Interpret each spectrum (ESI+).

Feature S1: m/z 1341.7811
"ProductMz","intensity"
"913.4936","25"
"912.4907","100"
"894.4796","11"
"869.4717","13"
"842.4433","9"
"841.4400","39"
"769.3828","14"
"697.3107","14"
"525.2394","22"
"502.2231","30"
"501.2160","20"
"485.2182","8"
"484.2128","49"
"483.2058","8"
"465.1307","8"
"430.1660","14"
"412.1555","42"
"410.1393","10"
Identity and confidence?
Not annotated. Eluted at 11.7 min.

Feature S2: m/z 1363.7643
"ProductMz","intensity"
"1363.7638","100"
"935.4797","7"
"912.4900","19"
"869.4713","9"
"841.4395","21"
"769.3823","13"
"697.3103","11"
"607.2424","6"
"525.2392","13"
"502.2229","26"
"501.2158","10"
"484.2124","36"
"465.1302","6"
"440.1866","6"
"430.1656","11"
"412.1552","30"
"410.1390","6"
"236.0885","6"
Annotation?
Unassigned. Eluted at 11.8 min.

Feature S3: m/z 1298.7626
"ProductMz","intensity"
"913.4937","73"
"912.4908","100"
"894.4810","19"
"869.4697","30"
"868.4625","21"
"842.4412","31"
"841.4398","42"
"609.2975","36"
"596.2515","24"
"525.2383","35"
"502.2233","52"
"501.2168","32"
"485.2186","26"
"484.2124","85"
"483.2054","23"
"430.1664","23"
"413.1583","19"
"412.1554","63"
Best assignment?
Unassigned. Eluted at 12.0 min.

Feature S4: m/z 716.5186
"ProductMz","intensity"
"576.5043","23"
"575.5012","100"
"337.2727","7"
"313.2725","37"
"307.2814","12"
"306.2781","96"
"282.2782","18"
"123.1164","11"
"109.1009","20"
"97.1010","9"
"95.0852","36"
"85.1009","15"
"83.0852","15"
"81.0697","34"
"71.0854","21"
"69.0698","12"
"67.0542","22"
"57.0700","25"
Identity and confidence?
Level 3: PE 34:2 | C39H74NO8P | [M+H]+. Sum composition; the individual chains are not resolved. Eluted at 12.0 min.
Annotated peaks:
575.5012 C37H67O4+
337.2727 C21H37O3+
313.2725 C19H37O3+
306.2781 C20H36NO+
282.2782 C18H36NO+
123.1164 C9H15+
109.1009 C8H13+
97.1010 C7H13+
95.0852 C7H11+
85.1009 C6H13+
83.0852 C6H11+
81.0697 C6H9+
71.0854 C5H11+
69.0698 C5H9+
67.0542 C5H7+
57.0700 C4H9+

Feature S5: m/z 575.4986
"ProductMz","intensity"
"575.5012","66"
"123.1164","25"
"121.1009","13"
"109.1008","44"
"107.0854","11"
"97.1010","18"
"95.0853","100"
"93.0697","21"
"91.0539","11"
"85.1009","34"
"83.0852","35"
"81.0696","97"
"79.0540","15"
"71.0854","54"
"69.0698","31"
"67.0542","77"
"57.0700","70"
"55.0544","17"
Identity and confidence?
Likely formula C37H68O5 ([M+H-H2O]+, ion C37H67O4+). Likely class: Glycerolipids. (p = 0.95). Eluted at 12.0 min.
Annotated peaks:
575.5012 C37H67O4+ precursor
123.1164 C9H15+
121.1009 C9H13+
109.1008 C8H13+
107.0854 C8H11+
97.1010 C7H13+
95.0853 C7H11+
93.0697 C7H9+
91.0539 C7H7+
85.1009 C6H13+
83.0852 C6H11+
81.0696 C6H9+
79.0540 C6H7+
71.0854 C5H11+
69.0698 C5H9+
67.0542 C5H7+
57.0700 C4H9+
55.0544 C4H7+

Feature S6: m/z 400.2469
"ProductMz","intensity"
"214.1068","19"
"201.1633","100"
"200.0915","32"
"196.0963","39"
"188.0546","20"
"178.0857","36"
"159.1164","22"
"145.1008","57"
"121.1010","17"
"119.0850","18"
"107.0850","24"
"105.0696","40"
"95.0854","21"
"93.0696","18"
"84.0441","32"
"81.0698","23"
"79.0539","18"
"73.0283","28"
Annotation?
Likely formula C24H33NO4 ([M+H]+, ion C24H34NO4+). (p = 0.95). Eluted at 11.9 min.
Annotated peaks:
214.1068 C10H16NO4+
201.1633 C15H21+
200.0915 C9H14NO4+
196.0963 C10H14NO3+
178.0857 C10H12NO2+
159.1164 C12H15+
145.1008 C11H13+
121.1010 C9H13+
119.0850 C9H11+
107.0850 C8H11+
105.0696 C8H9+
95.0854 C7H11+
93.0696 C7H9+
84.0441 C4H6NO+
81.0698 C6H9+
79.0539 C6H7+
73.0283 C3H5O2+
Chance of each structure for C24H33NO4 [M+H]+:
CC=CC=CC1C=CC2CC(C)CCC2C1(C)C(=O)C1C(=O)NC(C(C)O)C1=O: 17%
CC=CC=CC1C=CC2CC(C)CCC2C1(C)C(=O)C1=C(O)C(CO)N(C)C1=O (in silico): 7%
not listed: 76%

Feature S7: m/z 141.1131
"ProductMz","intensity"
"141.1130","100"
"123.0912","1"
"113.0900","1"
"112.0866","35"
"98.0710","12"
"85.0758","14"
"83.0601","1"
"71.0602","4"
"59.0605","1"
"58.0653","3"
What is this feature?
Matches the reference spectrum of Methenamine. Formula C6H12N4, ion [M+H]+, structure C1N2CN3CN1CN(C2)C3. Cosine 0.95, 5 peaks. Eluted at 12.1 min.
Annotated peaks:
141.1130 C6H13N4+ precursor
112.0866 C5H10N3+ (CH3N lost)
98.0710 C4H8N3+ (C2H5N lost)
85.0758 C4H9N2+ (C2H4N2 lost)
71.0602 C3H7N2+ (C3H6N2 lost)
58.0653 C3H8N+ (C3H5N3 lost)

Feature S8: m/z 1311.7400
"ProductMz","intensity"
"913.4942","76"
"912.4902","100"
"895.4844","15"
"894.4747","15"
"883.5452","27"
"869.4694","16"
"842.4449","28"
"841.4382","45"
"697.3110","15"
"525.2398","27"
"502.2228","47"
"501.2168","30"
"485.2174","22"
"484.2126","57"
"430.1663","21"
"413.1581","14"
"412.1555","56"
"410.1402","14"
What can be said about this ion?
No confident match or formula. Eluted at 12.0 min.

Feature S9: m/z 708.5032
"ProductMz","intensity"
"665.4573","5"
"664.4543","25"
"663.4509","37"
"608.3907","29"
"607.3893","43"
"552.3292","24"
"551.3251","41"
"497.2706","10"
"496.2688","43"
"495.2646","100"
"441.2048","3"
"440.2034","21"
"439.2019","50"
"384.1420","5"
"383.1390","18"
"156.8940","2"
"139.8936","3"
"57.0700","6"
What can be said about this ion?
Unassigned. Eluted at 11.6 min.

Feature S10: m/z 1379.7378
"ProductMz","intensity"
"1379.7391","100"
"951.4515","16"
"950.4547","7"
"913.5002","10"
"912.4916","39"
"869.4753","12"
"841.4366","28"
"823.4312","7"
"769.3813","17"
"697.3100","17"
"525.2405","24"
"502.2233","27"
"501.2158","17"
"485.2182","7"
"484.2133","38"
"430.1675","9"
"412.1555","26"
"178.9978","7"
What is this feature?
No annotation. Eluted at 11.9 min.

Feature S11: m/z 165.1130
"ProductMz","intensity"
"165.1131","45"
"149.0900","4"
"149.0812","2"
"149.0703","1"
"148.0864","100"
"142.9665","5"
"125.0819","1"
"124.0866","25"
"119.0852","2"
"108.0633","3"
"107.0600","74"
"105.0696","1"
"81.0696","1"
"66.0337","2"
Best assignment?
Composition C8H13N4+; not identified further. (p = 1.00). Eluted at 12.1 min.
Annotated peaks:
165.1131 C8H13N4+ precursor
148.0864 C8H10N3+ (NH3 lost)
124.0866 C6H10N3+ (C2H3N lost)
107.0600 C6H7N2+ (C2H6N2 lost)

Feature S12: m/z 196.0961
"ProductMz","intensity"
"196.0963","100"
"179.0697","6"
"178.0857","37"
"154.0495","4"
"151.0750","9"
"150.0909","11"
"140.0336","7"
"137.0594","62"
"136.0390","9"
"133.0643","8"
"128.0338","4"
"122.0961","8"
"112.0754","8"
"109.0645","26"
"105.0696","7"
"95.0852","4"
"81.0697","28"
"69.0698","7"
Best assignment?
Composition C10H14NO3+; not identified further. (p = 1.00). Eluted at 11.8 min.
Annotated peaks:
196.0963 C10H14NO3+ precursor
179.0697 C10H11O3+ (NH3 lost)
178.0857 C10H12NO2+ (H2O lost)
154.0495 C7H8NO3+ (C3H6 lost)
151.0750 C9H11O2+ (CH3NO lost)
150.0909 C9H12NO+ (CH2O2 lost)
140.0336 C6H6NO3+ (C4H8 lost)
137.0594 C8H9O2+ (C2H5NO lost)
136.0390 C7H6NO2+ (C3H8O lost)
133.0643 C9H9O+ (CH5NO2 lost)
128.0338 C5H6NO3+ (C5H8 lost)
122.0961 C8H12N+ (C2H2O3 lost)
112.0754 C6H10NO+ (C4H4O2 lost)
109.0645 C7H9O+ (C3H5NO2 lost)
105.0696 C8H9+ (C2H5NO3 lost)
95.0852 C7H11+
81.0697 C6H9+
69.0698 C5H9+

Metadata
Source: Alternaria
Instrument: Q Exactive
Study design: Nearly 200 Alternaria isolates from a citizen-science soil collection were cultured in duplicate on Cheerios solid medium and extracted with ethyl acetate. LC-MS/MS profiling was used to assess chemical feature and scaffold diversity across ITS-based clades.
Time: 3 weeks
Method: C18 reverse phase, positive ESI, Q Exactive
Material: fungal culture extract
Extract: ethyl acetate
Data set: Chemical and Genetic Fungal Diversity
